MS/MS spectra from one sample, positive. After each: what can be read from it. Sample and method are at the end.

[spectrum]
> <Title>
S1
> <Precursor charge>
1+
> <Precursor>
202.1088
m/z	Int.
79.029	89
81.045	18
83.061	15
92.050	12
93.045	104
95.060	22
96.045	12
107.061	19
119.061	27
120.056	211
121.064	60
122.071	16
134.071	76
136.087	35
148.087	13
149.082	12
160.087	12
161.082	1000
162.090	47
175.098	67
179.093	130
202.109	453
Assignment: Ion formula C10H12N5+; adduct and structure open. Estimated probability 0.99.
Fragment ions: m/z 79.029 C4H3N2+ | m/z 93.045 C5H5N2+ | m/z 120.056 C6H6N3+ (loss of C4H6N2) | m/z 134.071 C7H8N3+ (loss of C3H4N2) | m/z 161.082 C8H9N4+ (loss of C2H3N) | m/z 175.098 C9H11N4+ (loss of HCN) | m/z 202.109 precursor

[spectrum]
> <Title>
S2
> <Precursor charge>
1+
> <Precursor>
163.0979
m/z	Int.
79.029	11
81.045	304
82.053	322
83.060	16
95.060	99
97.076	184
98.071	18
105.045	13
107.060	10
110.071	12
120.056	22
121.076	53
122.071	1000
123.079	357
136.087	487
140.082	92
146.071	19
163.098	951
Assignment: Ion formula C8H11N4+; adduct and structure open. Estimated probability 1.00.
Fragment ions: m/z 81.045 C4H5N2+ (loss of C4H6N2) | m/z 95.060 C5H7N2+ (loss of C3H4N2) | m/z 97.076 C5H9N2+ (loss of C3H2N2) | m/z 121.076 C7H9N2+ (loss of CH2N2) | m/z 122.071 C6H8N3+ (loss of C2H3N) | m/z 123.079 C6H9N3+• | m/z 136.087 C7H10N3+ (loss of HCN) | m/z 163.098 precursor

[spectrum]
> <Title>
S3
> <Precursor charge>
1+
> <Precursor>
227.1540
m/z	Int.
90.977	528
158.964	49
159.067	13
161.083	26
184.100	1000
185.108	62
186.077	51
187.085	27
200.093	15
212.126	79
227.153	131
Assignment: C15H18N2, seen as [M+H]+; assigned to N-Isopropyl-N-phenyl-p-phenylenediamine, CC(C)Nc1ccc(Nc2ccccc2)cc1. Class: Organonitrogen compounds. Estimated probability 0.99.
Fragment ions: m/z 184.100 C12H12N2+• | m/z 185.108 C12H13N2+ (loss of C3H6) | m/z 227.153 precursor
Chance of each structure for C15H18N2 [M+H]+: N-Isopropyl-N-phenyl-p-phenylenediamine, CC(C)Nc1ccc(Nc2ccccc2)cc1: 0.99 | not listed: 0.01

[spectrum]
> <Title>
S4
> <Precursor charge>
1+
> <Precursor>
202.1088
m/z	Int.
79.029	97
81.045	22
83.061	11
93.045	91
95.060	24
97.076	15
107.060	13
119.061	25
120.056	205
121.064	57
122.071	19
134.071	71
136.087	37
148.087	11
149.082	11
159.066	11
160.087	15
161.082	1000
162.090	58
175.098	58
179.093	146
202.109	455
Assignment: Ion formula C10H12N5+; adduct and structure open. Estimated probability 0.99.
Fragment ions: m/z 79.029 C4H3N2+ | m/z 93.045 C5H5N2+ | m/z 120.056 C6H6N3+ (loss of C4H6N2) | m/z 134.071 C7H8N3+ (loss of C3H4N2) | m/z 161.082 C8H9N4+ (loss of C2H3N) | m/z 175.098 C9H11N4+ (loss of HCN) | m/z 202.109 precursor

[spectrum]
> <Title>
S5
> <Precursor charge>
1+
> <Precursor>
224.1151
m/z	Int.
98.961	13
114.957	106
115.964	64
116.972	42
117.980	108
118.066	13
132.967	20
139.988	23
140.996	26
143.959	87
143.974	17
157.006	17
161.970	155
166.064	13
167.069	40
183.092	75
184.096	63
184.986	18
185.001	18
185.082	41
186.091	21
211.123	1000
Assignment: Not annotated.

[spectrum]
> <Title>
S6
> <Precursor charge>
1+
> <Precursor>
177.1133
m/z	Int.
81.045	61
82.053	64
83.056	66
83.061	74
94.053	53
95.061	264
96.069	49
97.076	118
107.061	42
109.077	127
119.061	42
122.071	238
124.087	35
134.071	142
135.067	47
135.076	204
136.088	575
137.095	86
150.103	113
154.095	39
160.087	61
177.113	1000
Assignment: Ion formula C9H13N4+; adduct and structure open. Estimated probability 1.00.
Fragment ions: m/z 81.045 C4H5N2+ (loss of C5H8N2) | m/z 83.061 C4H7N2+ (loss of C5H6N2) | m/z 95.061 C5H7N2+ (loss of C4H6N2) | m/z 97.076 C5H9N2+ (loss of C4H4N2) | m/z 107.061 C6H7N2+ (loss of C3H6N2) | m/z 109.077 C6H9N2+ (loss of C3H4N2) | m/z 119.061 C7H7N2+ (loss of C2H6N2) | m/z 122.071 C6H8N3+ (loss of C3H5N) | m/z 124.087 C6H10N3+ (loss of C3H3N) | m/z 134.071 C7H8N3+ (loss of C2H5N) | m/z 135.067 C6H7N4+ (loss of C3H6) | m/z 136.088 C7H10N3+ (loss of C2H3N) | m/z 137.095 C7H11N3+• | m/z 150.103 C8H12N3+ (loss of HCN) | m/z 160.087 C9H10N3+ (loss of NH3) | m/z 177.113 precursor

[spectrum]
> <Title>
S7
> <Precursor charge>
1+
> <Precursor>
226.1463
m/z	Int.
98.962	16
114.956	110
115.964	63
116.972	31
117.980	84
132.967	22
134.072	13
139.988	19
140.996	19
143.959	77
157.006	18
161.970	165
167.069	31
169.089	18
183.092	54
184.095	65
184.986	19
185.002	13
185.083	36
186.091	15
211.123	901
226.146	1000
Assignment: Not annotated.

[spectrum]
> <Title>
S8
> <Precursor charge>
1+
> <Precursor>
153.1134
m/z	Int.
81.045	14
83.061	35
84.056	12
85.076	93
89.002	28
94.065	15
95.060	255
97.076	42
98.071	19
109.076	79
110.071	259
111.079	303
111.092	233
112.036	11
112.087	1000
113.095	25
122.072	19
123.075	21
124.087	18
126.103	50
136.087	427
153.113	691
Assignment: Ion formula C7H13N4+; adduct and structure open. Estimated probability 1.00.
Fragment ions: m/z 85.076 C4H9N2+ (loss of C3H4N2) | m/z 95.060 C5H7N2+ (loss of C2H6N2) | m/z 97.076 C5H9N2+ (loss of C2H4N2) | m/z 109.076 C6H9N2+ (loss of CH4N2) | m/z 110.071 C5H8N3+ (loss of C2H5N) | m/z 111.092 C6H11N2+ (loss of CH2N2) | m/z 112.087 C5H10N3+ (loss of C2H3N) | m/z 126.103 C6H12N3+ (loss of HCN) | m/z 136.087 C7H10N3+ (loss of NH3) | m/z 153.113 precursor

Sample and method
Mass spectrometer: Q Exactive
Run type: blank
Data set: BSH diet mouse fecal QE
Accession: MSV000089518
